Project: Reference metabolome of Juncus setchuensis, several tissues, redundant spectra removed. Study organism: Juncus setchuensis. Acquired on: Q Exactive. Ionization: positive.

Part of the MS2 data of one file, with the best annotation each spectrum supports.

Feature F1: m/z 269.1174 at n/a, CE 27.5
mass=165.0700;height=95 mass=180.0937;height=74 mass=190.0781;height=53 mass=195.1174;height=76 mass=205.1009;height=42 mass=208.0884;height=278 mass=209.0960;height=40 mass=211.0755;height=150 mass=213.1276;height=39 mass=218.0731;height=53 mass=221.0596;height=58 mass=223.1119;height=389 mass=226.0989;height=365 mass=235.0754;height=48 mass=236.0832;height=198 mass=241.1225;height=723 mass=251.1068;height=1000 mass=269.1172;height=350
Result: Ion formula C17H17O3+; adduct and structure open. Estimated probability 0.99.
Peak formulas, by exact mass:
- 269.1172: C17H17O3+ precursor
- 251.1068: C17H15O2+ (loss of H2O)
- 241.1225: C16H17O2+ (loss of CO)
- 236.0832: C16H12O2+•
- 235.0754: C16H11O2+ (loss of CH6O)
- 226.0989: C15H14O2+•
- 223.1119: C16H15O+ (loss of CH2O2)
- 221.0596: C15H9O2+ (loss of C2H8O)
- 211.0755: C14H11O2+ (loss of C3H6O)
- 209.0960: C15H13O+ (loss of C2H4O2)
- 208.0884: C15H12O+•
- 205.1009: C16H13+ (loss of CH2O2 + H2O)
- 195.1174: C15H15+ (loss of C2H2O3)
- 165.0700: C13H9+

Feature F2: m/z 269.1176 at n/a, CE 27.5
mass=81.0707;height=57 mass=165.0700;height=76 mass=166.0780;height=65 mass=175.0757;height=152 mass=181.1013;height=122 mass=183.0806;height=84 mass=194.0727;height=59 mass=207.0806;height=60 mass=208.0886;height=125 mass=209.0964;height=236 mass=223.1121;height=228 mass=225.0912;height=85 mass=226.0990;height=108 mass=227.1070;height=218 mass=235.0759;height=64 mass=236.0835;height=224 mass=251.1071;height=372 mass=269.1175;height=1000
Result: Ion formula C17H17O3+; adduct and structure open. Estimated probability 1.00.
Peak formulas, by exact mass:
- 269.1175: C17H17O3+ precursor
- 251.1071: C17H15O2+ (loss of H2O)
- 236.0835: C16H12O2+•
- 235.0759: C16H11O2+ (loss of CH6O)
- 227.1070: C15H15O2+ (loss of C2H2O)
- 226.0990: C15H14O2+•
- 225.0912: C15H13O2+ (loss of C2H4O)
- 223.1121: C16H15O+ (loss of CH2O2)
- 209.0964: C15H13O+ (loss of C2H4O2)
- 208.0886: C15H12O+•
- 207.0806: C15H11O+ (loss of C2H6O2)
- 194.0727: C14H10O+•
- 183.0806: C13H11O+ (loss of C4H6O2)
- 181.1013: C14H13+ (loss of C3H4O3)
- 175.0757: C11H11O2+ (loss of C6H6O)
- 166.0780: C13H10+•
- 165.0700: C13H9+
- 81.0707: C6H9+

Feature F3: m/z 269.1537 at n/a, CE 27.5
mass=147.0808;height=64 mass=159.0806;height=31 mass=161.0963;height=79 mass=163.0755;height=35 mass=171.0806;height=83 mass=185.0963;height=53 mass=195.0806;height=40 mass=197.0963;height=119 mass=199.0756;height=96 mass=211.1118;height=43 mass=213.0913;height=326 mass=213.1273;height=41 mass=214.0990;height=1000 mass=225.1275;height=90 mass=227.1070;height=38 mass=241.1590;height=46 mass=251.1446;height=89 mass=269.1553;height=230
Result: Ion formula C18H21O2+; adduct and structure open. Estimated probability 1.00.
Peak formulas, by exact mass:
- 269.1553: C18H21O2+ precursor
- 251.1446: C18H19O+ (loss of H2O)
- 241.1590: C17H21O+ (loss of CO)
- 225.1275: C16H17O+ (loss of C2H4O)
- 214.0990: C14H14O2+•
- 213.1273: C15H17O+ (loss of C3H4O)
- 213.0913: C14H13O2+ (loss of C4H8)
- 211.1118: C15H15O+ (loss of C3H6O)
- 199.0756: C13H11O2+ (loss of C5H10)
- 197.0963: C14H13O+ (loss of C4H8O)
- 195.0806: C14H11O+ (loss of C4H10O)
- 185.0963: C13H13O+ (loss of C5H8O)
- 171.0806: C12H11O+ (loss of C6H10O)
- 161.0963: C11H13O+
- 147.0808: C10H11O+

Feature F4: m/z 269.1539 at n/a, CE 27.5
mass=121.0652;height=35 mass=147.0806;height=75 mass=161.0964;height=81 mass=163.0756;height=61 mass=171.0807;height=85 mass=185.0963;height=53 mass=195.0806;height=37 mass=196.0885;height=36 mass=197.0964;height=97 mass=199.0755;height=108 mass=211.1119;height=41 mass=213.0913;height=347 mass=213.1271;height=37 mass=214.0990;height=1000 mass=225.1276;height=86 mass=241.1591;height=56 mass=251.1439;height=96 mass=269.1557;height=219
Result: Ion formula C18H21O2+; adduct and structure open. Estimated probability 1.00.
Peak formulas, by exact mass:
- 269.1557: C18H21O2+ precursor
- 251.1439: C18H19O+ (loss of H2O)
- 241.1591: C17H21O+ (loss of CO)
- 225.1276: C16H17O+ (loss of C2H4O)
- 214.0990: C14H14O2+•
- 213.0913: C14H13O2+ (loss of C4H8)
- 211.1119: C15H15O+ (loss of C3H6O)
- 199.0755: C13H11O2+ (loss of C5H10)
- 197.0964: C14H13O+ (loss of C4H8O)
- 185.0963: C13H13O+ (loss of C5H8O)
- 171.0807: C12H11O+ (loss of C6H10O)
- 163.0756: C10H11O2+
- 161.0964: C11H13O+
- 147.0806: C10H11O+

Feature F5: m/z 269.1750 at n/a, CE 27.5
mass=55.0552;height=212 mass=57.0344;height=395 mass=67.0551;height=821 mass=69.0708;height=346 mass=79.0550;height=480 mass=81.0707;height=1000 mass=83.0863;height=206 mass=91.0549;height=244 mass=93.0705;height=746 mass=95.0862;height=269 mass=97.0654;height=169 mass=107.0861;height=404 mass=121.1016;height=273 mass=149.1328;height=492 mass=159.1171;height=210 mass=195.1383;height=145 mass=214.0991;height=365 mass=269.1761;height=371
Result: Ion formula C15H25O4+; adduct and structure open. Estimated probability 1.00.
Peak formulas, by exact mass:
- 269.1761: C15H25O4+ precursor
- 195.1383: C12H19O2+ (loss of C3H6O2)
- 159.1171: C12H15+
- 149.1328: C11H17+
- 121.1016: C9H13+
- 107.0861: C8H11+
- 97.0654: C6H9O+
- 95.0862: C7H11+
- 93.0705: C7H9+
- 91.0549: C7H7+
- 83.0863: C6H11+
- 81.0707: C6H9+
- 79.0550: C6H7+
- 69.0708: C5H9+
- 67.0551: C5H7+
- 57.0344: C3H5O+
- 55.0552: C4H7+

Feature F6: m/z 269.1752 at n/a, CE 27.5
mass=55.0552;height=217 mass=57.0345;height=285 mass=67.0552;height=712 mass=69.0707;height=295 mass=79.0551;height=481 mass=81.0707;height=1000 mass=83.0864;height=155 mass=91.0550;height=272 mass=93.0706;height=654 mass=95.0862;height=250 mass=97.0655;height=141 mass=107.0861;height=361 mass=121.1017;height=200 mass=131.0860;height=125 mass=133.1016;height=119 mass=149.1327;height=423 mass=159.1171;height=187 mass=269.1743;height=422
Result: Ion formula C15H25O4+; adduct and structure open. Estimated probability 1.00.
Peak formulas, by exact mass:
- 269.1743: C15H25O4+ precursor
- 159.1171: C12H15+
- 149.1327: C11H17+
- 133.1016: C10H13+
- 131.0860: C10H11+
- 121.1017: C9H13+
- 107.0861: C8H11+
- 97.0655: C6H9O+
- 95.0862: C7H11+
- 93.0706: C7H9+
- 91.0550: C7H7+
- 83.0864: C6H11+
- 81.0707: C6H9+
- 79.0551: C6H7+
- 69.0707: C5H9+
- 67.0552: C5H7+
- 57.0345: C3H5O+
- 55.0552: C4H7+

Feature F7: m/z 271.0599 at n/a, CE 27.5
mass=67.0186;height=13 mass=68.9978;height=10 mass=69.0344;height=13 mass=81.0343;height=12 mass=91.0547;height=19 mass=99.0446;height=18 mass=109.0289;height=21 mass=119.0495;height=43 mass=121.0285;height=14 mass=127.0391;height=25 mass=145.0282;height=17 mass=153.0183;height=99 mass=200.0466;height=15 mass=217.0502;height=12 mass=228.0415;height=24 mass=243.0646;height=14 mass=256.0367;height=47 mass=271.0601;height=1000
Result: Formula C15H10O5, ion [M+H]+. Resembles Apigenin (O=c1cc(-c2ccc(O)cc2)oc2cc(O)cc(O)c12) but not peak for peak; possibly an isomer. Could also be Aloe-emodin (O=C1c2cccc(O)c2C(=O)c2c(O)cc(CO)cc21). Belongs to Phenylpropanoids and polyketides > Flavonoids.
Peak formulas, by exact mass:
- 271.0601: C15H11O5+ precursor
- 153.0183: C7H5O4+
- 145.0282: C9H5O2+
- 121.0285: C7H5O2+
- 119.0495: C8H7O+
- 91.0547: C7H7+
- 68.9978: C3HO2+
- 67.0186: C4H3O+

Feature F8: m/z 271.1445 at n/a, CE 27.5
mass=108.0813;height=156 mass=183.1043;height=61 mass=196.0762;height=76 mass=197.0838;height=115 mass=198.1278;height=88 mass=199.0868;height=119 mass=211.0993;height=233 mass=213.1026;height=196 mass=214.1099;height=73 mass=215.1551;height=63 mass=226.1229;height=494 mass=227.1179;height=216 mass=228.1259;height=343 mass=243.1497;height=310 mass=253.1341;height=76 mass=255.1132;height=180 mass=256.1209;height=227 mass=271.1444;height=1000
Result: Likely formula C16H18N2O2 ([M+H]+, ion C16H19N2O2+). Estimated probability 0.87.
Peak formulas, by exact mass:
- 271.1444: C16H19N2O2+ precursor
- 256.1209: C15H16N2O2+•
- 255.1132: C15H15N2O2+ (loss of CH4)
- 253.1341: C16H17N2O+ (loss of H2O)
- 243.1497: C15H19N2O+ (loss of CO)
- 228.1259: C14H16N2O+•
- 227.1179: C14H15N2O+ (loss of C2H4O)
- 226.1229: C15H16NO+ (loss of CH3NO)
- 215.1551: C14H19N2+ (loss of C2O2)
- 214.1099: C13H14N2O+•
- 213.1026: C13H13N2O+ (loss of C3H6O)
- 211.0993: C14H13NO+•
- 199.0868: C12H11N2O+ (loss of C4H8O)
- 198.1278: C14H16N+ (loss of C2H3NO2)
- 197.0838: C13H11NO+•
- 196.0762: C13H10NO+ (loss of C3H9NO)
- 183.1043: C13H13N+•
- 108.0813: C7H10N+

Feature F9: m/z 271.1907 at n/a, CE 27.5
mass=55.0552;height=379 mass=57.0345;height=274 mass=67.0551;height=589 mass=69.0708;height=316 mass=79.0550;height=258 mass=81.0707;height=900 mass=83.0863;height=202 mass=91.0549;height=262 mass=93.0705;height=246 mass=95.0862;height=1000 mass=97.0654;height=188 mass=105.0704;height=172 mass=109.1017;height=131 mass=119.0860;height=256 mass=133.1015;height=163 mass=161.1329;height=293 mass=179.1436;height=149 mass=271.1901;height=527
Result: Ion formula C15H27O4+; adduct and structure open. Estimated probability 1.00.
Peak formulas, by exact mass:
- 271.1901: C15H27O4+ precursor
- 179.1436: C12H19O+ (loss of C3H8O3)
- 161.1329: C12H17+
- 133.1015: C10H13+
- 119.0860: C9H11+
- 109.1017: C8H13+
- 105.0704: C8H9+
- 97.0654: C6H9O+
- 95.0862: C7H11+
- 93.0705: C7H9+
- 91.0549: C7H7+
- 83.0863: C6H11+
- 81.0707: C6H9+
- 79.0550: C6H7+
- 69.0708: C5H9+
- 67.0551: C5H7+
- 57.0345: C3H5O+
- 55.0552: C4H7+

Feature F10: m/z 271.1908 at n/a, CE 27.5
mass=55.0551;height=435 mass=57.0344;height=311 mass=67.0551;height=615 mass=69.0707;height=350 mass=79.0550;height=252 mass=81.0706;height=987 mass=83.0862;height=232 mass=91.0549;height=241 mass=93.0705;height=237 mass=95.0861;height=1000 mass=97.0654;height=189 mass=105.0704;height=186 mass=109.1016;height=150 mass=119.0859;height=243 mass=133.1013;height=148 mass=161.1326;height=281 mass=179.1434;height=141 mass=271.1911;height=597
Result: Ion formula C15H27O4+; adduct and structure open. Estimated probability 1.00.
Peak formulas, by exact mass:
- 271.1911: C15H27O4+ precursor
- 179.1434: C12H19O+ (loss of C3H8O3)
- 161.1326: C12H17+
- 133.1013: C10H13+
- 119.0859: C9H11+
- 109.1016: C8H13+
- 105.0704: C8H9+
- 97.0654: C6H9O+
- 95.0861: C7H11+
- 93.0705: C7H9+
- 91.0549: C7H7+
- 83.0862: C6H11+
- 81.0706: C6H9+
- 79.0550: C6H7+
- 69.0707: C5H9+
- 67.0551: C5H7+
- 57.0344: C3H5O+
- 55.0551: C4H7+

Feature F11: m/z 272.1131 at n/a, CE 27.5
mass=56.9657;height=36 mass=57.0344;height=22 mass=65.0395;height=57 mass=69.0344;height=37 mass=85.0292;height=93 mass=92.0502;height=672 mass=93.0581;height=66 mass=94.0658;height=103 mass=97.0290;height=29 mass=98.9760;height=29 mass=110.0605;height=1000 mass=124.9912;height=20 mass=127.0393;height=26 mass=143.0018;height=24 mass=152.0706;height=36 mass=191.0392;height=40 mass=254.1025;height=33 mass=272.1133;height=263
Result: Likely formula C12H17NO6 ([M+H]+, ion C12H18NO6+). Estimated probability 0.98.
Peak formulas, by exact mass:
- 272.1133: C12H18NO6+ precursor
- 110.0605: C6H8NO+
- 94.0658: C6H8N+
- 92.0502: C6H6N+
- 85.0292: C4H5O2+
- 65.0395: C5H5+

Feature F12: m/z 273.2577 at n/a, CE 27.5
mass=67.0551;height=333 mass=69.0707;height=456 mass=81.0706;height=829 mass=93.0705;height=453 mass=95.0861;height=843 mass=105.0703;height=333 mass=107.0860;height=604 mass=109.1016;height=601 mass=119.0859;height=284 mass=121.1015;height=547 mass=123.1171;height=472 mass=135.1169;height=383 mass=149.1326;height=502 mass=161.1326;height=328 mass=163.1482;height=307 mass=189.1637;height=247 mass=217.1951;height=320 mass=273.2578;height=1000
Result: Ion formula C20H33+; adduct and structure open. Estimated probability 1.00.
Peak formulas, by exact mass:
- 273.2578: C20H33+ precursor
- 217.1951: C16H25+ (loss of C4H8)
- 189.1637: C14H21+ (loss of C6H12)
- 163.1482: C12H19+
- 161.1326: C12H17+
- 149.1326: C11H17+
- 135.1169: C10H15+
- 123.1171: C9H15+
- 121.1015: C9H13+
- 119.0859: C9H11+
- 109.1016: C8H13+
- 107.0860: C8H11+
- 105.0703: C8H9+
- 95.0861: C7H11+
- 93.0705: C7H9+
- 81.0706: C6H9+
- 69.0707: C5H9+
- 67.0551: C5H7+

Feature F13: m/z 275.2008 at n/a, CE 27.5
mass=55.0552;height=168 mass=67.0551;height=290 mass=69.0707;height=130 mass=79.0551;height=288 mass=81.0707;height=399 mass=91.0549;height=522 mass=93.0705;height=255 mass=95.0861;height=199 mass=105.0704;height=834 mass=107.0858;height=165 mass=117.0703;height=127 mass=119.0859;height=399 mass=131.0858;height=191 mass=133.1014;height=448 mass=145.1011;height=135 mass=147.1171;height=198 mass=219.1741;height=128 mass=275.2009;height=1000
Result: Ion formula C18H27O2+; adduct and structure open. Class: Fatty Acyls. Estimated probability 1.00.
Peak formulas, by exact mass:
- 275.2009: C18H27O2+ precursor
- 219.1741: C15H23O+ (loss of C3H4O)
- 147.1171: C11H15+
- 145.1011: C11H13+
- 133.1014: C10H13+
- 131.0858: C10H11+
- 119.0859: C9H11+
- 117.0703: C9H9+
- 107.0858: C8H11+
- 105.0704: C8H9+
- 95.0861: C7H11+
- 93.0705: C7H9+
- 91.0549: C7H7+
- 81.0707: C6H9+
- 79.0551: C6H7+
- 69.0707: C5H9+
- 67.0551: C5H7+
- 55.0552: C4H7+

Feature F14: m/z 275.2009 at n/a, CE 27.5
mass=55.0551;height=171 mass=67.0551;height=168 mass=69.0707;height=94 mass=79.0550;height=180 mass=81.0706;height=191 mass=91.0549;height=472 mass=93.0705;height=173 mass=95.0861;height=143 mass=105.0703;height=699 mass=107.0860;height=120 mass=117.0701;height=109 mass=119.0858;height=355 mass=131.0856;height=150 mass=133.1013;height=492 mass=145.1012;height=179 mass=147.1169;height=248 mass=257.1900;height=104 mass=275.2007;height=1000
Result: Ion formula C18H27O2+; adduct and structure open. Class: Fatty Acyls. Estimated probability 1.00.
Peak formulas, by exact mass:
- 275.2007: C18H27O2+ precursor
- 257.1900: C18H25O+ (loss of H2O)
- 147.1169: C11H15+
- 145.1012: C11H13+
- 133.1013: C10H13+
- 131.0856: C10H11+
- 119.0858: C9H11+
- 117.0701: C9H9+
- 107.0860: C8H11+
- 105.0703: C8H9+
- 95.0861: C7H11+
- 93.0705: C7H9+
- 91.0549: C7H7+
- 81.0706: C6H9+
- 79.0550: C6H7+
- 69.0707: C5H9+
- 67.0551: C5H7+
- 55.0551: C4H7+

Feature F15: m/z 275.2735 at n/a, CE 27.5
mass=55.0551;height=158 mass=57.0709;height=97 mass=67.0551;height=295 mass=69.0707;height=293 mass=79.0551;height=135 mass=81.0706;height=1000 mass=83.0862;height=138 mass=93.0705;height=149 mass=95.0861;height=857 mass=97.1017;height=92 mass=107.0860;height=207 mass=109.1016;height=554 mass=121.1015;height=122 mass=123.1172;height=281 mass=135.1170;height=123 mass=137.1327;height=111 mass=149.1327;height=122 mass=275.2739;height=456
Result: Ion formula C20H35+; adduct and structure open. Estimated probability 1.00.
Peak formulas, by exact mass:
- 275.2739: C20H35+ precursor
- 149.1327: C11H17+
- 137.1327: C10H17+
- 135.1170: C10H15+
- 123.1172: C9H15+
- 121.1015: C9H13+
- 109.1016: C8H13+
- 107.0860: C8H11+
- 97.1017: C7H13+
- 95.0861: C7H11+
- 93.0705: C7H9+
- 83.0862: C6H11+
- 81.0706: C6H9+
- 79.0551: C6H7+
- 69.0707: C5H9+
- 67.0551: C5H7+
- 57.0709: C4H9+
- 55.0551: C4H7+
Candidates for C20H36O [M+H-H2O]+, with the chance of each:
- icosa-9,11,14-trien-8-ol, CCCCCC=CCC=CC=CC(O)CCCCCCC (6%)
- 6R,7S-Epoxy-3Z,9Z-eicosadiene, CCC=CCC1OC1CC=CCCCCCCCCCC (4%)
- not listed (90%)

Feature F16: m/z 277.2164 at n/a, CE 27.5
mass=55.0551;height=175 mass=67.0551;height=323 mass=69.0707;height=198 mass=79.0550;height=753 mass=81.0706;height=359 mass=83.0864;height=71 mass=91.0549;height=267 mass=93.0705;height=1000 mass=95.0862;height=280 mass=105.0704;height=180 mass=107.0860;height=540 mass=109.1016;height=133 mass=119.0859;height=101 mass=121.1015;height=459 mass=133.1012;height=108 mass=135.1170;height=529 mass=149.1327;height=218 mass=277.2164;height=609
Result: Ion formula C18H29O2+; adduct and structure open. Class: Fatty Acyls. Estimated probability 1.00.
Peak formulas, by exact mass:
- 277.2164: C18H29O2+ precursor
- 149.1327: C11H17+
- 135.1170: C10H15+
- 133.1012: C10H13+
- 121.1015: C9H13+
- 119.0859: C9H11+
- 109.1016: C8H13+
- 107.0860: C8H11+
- 105.0704: C8H9+
- 95.0862: C7H11+
- 93.0705: C7H9+
- 91.0549: C7H7+
- 83.0864: C6H11+
- 81.0706: C6H9+
- 79.0550: C6H7+
- 69.0707: C5H9+
- 67.0551: C5H7+
- 55.0551: C4H7+

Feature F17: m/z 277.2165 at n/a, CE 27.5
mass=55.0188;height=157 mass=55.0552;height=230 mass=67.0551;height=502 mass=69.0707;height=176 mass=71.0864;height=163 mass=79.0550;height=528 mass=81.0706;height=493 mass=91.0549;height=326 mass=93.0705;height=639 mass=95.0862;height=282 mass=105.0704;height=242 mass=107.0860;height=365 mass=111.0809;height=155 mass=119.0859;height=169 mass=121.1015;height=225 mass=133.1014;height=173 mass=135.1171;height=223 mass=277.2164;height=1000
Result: Ion formula C18H29O2+; adduct and structure open. Estimated probability 1.00.
Peak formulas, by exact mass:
- 277.2164: C18H29O2+ precursor
- 135.1171: C10H15+
- 133.1014: C10H13+
- 121.1015: C9H13+
- 119.0859: C9H11+
- 111.0809: C7H11O+
- 107.0860: C8H11+
- 105.0704: C8H9+
- 95.0862: C7H11+
- 93.0705: C7H9+
- 91.0549: C7H7+
- 81.0706: C6H9+
- 79.0550: C6H7+
- 71.0864: C5H11+
- 69.0707: C5H9+
- 67.0551: C5H7+
- 55.0552: C4H7+
- 55.0188: C3H3O+

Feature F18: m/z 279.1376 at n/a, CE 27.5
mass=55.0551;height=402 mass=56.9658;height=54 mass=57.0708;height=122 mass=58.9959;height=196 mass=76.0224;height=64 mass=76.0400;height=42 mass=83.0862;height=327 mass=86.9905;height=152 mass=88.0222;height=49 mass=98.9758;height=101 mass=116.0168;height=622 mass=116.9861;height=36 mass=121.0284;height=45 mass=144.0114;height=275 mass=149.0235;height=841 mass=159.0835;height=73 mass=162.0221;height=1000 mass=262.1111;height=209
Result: Ion formula C11H23N2O4S+; adduct and structure open. Estimated probability 0.99.
Peak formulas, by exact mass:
- 262.1111: C11H20NO4S+ (loss of NH3)
- 162.0221: C5H8NO3S+
- 159.0835: C8H15OS+
- 149.0235: C8H5O3+
- 144.0114: C5H6NO2S+
- 121.0284: C7H5O2+
- 116.0168: C4H6NOS+
- 98.9758: H3O4S+
- 88.0222: C3H6NS+
- 86.9905: C3H3OS+
- 83.0862: C6H11+
- 76.0400: C2H6NO2+
- 76.0224: C2H6NS+
- 58.9959: C2H3S+
- 57.0708: C4H9+
- 55.0551: C4H7+

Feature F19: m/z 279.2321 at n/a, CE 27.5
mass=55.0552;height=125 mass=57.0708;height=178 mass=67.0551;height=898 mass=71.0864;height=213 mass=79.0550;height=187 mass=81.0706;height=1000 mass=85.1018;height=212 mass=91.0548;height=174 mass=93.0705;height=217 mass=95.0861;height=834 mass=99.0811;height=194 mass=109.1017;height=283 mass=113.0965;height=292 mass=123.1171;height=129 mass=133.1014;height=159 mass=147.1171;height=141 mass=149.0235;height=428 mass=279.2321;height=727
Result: Ion formula C18H31O2+; adduct and structure open. Estimated probability 1.00.
Peak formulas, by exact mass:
- 279.2321: C18H31O2+ precursor
- 147.1171: C11H15+
- 133.1014: C10H13+
- 123.1171: C9H15+
- 113.0965: C7H13O+
- 109.1017: C8H13+
- 99.0811: C6H11O+
- 95.0861: C7H11+
- 93.0705: C7H9+
- 91.0548: C7H7+
- 85.1018: C6H13+
- 81.0706: C6H9+
- 79.0550: C6H7+
- 71.0864: C5H11+
- 67.0551: C5H7+
- 57.0708: C4H9+
- 55.0552: C4H7+

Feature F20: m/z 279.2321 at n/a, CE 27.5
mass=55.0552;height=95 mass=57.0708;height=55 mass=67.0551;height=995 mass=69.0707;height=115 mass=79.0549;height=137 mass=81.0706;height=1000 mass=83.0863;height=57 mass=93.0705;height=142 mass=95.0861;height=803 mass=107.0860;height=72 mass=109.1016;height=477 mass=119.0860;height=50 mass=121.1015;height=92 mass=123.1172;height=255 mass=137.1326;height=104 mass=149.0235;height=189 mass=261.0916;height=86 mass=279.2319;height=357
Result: Ion formula C18H31O2+; adduct and structure open. Class: Fatty Acyls. Estimated probability 1.00.
Peak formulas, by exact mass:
- 279.2319: C18H31O2+ precursor
- 137.1326: C10H17+
- 123.1172: C9H15+
- 121.1015: C9H13+
- 119.0860: C9H11+
- 109.1016: C8H13+
- 107.0860: C8H11+
- 95.0861: C7H11+
- 93.0705: C7H9+
- 83.0863: C6H11+
- 81.0706: C6H9+
- 79.0549: C6H7+
- 69.0707: C5H9+
- 67.0551: C5H7+
- 57.0708: C4H9+
- 55.0552: C4H7+

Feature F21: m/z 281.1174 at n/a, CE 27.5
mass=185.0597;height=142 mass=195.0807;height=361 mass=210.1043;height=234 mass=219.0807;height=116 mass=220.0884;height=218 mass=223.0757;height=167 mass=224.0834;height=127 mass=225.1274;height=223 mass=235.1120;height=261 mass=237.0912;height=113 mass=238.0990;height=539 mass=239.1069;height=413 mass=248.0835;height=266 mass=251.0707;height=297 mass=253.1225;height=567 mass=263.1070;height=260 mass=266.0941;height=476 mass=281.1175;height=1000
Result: Ion formula C18H17O3+; adduct and structure open. Estimated probability 1.00.
Peak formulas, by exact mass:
- 281.1175: C18H17O3+ precursor
- 266.0941: C17H14O3+•
- 263.1070: C18H15O2+ (loss of H2O)
- 253.1225: C17H17O2+ (loss of CO)
- 251.0707: C16H11O3+ (loss of C2H6)
- 248.0835: C17H12O2+•
- 239.1069: C16H15O2+ (loss of C2H2O)
- 238.0990: C16H14O2+•
- 237.0912: C16H13O2+ (loss of C2H4O)
- 235.1120: C17H15O+ (loss of CH2O2)
- 225.1274: C16H17O+ (loss of C2O2)
- 224.0834: C15H12O2+•
- 223.0757: C15H11O2+ (loss of C3H6O)
- 220.0884: C16H12O+•
- 219.0807: C16H11O+ (loss of C2H6O2)
- 210.1043: C15H14O+•
- 195.0807: C14H11O+ (loss of C4H6O2)
- 185.0597: C12H9O2+ (loss of C6H8O)

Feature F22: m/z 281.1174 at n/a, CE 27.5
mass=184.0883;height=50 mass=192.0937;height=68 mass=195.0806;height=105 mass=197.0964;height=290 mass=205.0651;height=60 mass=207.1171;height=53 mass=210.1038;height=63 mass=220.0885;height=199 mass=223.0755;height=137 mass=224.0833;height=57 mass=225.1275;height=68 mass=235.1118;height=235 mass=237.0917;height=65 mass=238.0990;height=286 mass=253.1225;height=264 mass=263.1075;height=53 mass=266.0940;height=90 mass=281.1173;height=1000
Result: Ion formula C18H17O3+; adduct and structure open. Estimated probability 1.00.
Peak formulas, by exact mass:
- 281.1173: C18H17O3+ precursor
- 266.0940: C17H14O3+•
- 263.1075: C18H15O2+ (loss of H2O)
- 253.1225: C17H17O2+ (loss of CO)
- 238.0990: C16H14O2+•
- 237.0917: C16H13O2+ (loss of C2H4O)
- 235.1118: C17H15O+ (loss of CH2O2)
- 225.1275: C16H17O+ (loss of C2O2)
- 224.0833: C15H12O2+•
- 223.0755: C15H11O2+ (loss of C3H6O)
- 220.0885: C16H12O+•
- 210.1038: C15H14O+•
- 207.1171: C16H15+ (loss of C2H2O3)
- 205.0651: C15H9O+ (loss of C3H8O2)
- 197.0964: C14H13O+ (loss of C4H4O2)
- 195.0806: C14H11O+ (loss of C4H6O2)
- 192.0937: C15H12+•
- 184.0883: C13H12O+•

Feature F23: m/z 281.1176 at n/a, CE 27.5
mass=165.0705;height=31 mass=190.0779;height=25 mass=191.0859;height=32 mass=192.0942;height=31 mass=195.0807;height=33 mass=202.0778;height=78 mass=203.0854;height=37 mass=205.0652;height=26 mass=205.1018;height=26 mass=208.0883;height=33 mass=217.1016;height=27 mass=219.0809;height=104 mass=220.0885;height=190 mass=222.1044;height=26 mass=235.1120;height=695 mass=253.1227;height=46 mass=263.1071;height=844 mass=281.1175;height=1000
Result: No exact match. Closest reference: a known compound, C=C1COc2c1c(O)c(O)c1c2ccc2c(C)cccc21 ([M+H]+ 279.1016), shifted by +2.0157 (+H2). (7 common, 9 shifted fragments) Formula C18H16O3, [M+H]+. The formula is firmer than the structure.
Peak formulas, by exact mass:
- 281.1175: C18H17O3+ precursor
- 263.1071: C18H15O2+ (loss of H2O)
- 253.1227: C17H17O2+ (loss of CO)
- 235.1120: C17H15O+ (loss of CH2O2)
- 220.0885: C16H12O+•
- 217.1016: C17H13+ (loss of CH2O2 + H2O)
- 205.1018: C16H13+ (loss of C2H4O3)
- 191.0859: C15H11+ (loss of C3H6O3)
- 165.0705: C13H9+

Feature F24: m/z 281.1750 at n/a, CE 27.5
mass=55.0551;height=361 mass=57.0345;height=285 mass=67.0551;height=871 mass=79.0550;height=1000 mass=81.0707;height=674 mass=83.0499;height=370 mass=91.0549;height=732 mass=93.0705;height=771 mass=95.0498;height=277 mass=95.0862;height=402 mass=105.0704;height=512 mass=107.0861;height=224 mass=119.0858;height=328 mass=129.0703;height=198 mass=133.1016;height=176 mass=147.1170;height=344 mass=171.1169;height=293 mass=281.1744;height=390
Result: Ion formula C16H25O4+; adduct and structure open. Estimated probability 1.00.
Peak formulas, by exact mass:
- 281.1744: C16H25O4+ precursor
- 171.1169: C13H15+
- 147.1170: C11H15+
- 133.1016: C10H13+
- 129.0703: C10H9+
- 119.0858: C9H11+
- 107.0861: C8H11+
- 105.0704: C8H9+
- 95.0862: C7H11+
- 95.0498: C6H7O+
- 93.0705: C7H9+
- 91.0549: C7H7+
- 83.0499: C5H7O+
- 81.0707: C6H9+
- 79.0550: C6H7+
- 67.0551: C5H7+
- 57.0345: C3H5O+
- 55.0551: C4H7+

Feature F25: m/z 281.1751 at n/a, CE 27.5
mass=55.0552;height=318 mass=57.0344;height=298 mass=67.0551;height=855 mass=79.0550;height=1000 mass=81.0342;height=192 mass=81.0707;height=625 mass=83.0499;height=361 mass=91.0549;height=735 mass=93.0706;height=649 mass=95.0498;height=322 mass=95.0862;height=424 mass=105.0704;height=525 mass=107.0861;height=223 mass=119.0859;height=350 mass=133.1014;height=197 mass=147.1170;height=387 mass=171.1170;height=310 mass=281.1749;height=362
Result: Ion formula C16H25O4+; adduct and structure open. Estimated probability 1.00.
Peak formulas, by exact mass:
- 281.1749: C16H25O4+ precursor
- 171.1170: C13H15+
- 147.1170: C11H15+
- 133.1014: C10H13+
- 119.0859: C9H11+
- 107.0861: C8H11+
- 105.0704: C8H9+
- 95.0862: C7H11+
- 95.0498: C6H7O+
- 93.0706: C7H9+
- 91.0549: C7H7+
- 83.0499: C5H7O+
- 81.0707: C6H9+
- 81.0342: C5H5O+
- 79.0550: C6H7+
- 67.0551: C5H7+
- 57.0344: C3H5O+
- 55.0552: C4H7+

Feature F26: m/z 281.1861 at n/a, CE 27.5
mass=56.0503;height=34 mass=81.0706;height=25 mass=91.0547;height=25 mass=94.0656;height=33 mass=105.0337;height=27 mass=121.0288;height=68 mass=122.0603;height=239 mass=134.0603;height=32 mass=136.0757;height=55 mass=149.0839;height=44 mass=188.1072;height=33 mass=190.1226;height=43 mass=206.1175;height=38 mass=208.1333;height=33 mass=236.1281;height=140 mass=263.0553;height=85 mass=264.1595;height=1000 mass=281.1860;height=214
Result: Ion formula C15H25N2O3+; adduct and structure open. Estimated probability 0.96.
Peak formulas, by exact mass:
- 281.1860: C15H25N2O3+ precursor
- 264.1595: C15H22NO3+ (loss of NH3)
- 236.1281: C13H18NO3+ (loss of C2H7N)
- 190.1226: C12H16NO+ (loss of C3H9NO2)
- 136.0757: C8H10NO+
- 122.0603: C7H8NO+
- 121.0288: C7H5O2+

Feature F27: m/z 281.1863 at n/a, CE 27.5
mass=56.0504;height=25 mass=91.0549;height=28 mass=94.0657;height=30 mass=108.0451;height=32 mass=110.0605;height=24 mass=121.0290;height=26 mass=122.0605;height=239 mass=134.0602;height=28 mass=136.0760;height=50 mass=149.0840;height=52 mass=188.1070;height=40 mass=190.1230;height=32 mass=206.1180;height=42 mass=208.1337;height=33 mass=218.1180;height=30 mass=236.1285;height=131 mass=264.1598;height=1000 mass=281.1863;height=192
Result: Ion formula C15H25N2O3+; adduct and structure open. Estimated probability 0.96.
Peak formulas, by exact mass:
- 281.1863: C15H25N2O3+ precursor
- 264.1598: C15H22NO3+ (loss of NH3)
- 236.1285: C13H18NO3+ (loss of C2H7N)
- 206.1180: C12H16NO2+ (loss of C3H9NO)
- 188.1070: C12H14NO+ (loss of C3H11NO2)
- 136.0760: C8H10NO+
- 122.0605: C7H8NO+

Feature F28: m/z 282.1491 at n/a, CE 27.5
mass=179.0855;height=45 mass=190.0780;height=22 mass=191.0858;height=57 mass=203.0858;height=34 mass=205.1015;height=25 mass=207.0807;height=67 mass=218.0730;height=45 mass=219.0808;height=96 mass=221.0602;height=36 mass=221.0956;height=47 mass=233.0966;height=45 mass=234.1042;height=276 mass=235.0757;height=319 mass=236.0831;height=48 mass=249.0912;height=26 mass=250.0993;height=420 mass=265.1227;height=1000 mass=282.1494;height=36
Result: Ion formula C18H20NO2+; adduct and structure open. Class: Aporphines. Estimated probability 1.00.
Peak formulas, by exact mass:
- 282.1494: C18H20NO2+ precursor
- 265.1227: C18H17O2+ (loss of NH3)
- 250.0993: C17H14O2+•
- 234.1042: C17H14O+•
- 233.0966: C17H13O+ (loss of CH7NO)
- 221.0956: C16H13O+ (loss of C2H7NO)
- 219.0808: C16H11O+ (loss of C2H9NO)
- 207.0807: C15H11O+ (loss of C3H9NO)
- 191.0858: C15H11+ (loss of C3H9NO2)
- 179.0855: C14H11+

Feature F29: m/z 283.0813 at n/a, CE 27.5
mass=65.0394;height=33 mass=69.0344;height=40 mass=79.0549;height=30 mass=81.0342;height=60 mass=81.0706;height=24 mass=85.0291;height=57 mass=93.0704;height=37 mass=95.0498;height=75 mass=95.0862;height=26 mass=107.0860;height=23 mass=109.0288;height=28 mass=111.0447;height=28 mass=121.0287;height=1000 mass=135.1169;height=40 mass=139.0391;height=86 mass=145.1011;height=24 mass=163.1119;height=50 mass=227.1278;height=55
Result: Ion formula C13H15O7+; adduct and structure open. Estimated probability 1.00.
Peak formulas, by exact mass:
- 139.0391: C7H7O3+
- 121.0287: C7H5O2+
- 95.0498: C6H7O+
- 85.0291: C4H5O2+
- 81.0342: C5H5O+
- 69.0344: C4H5O+
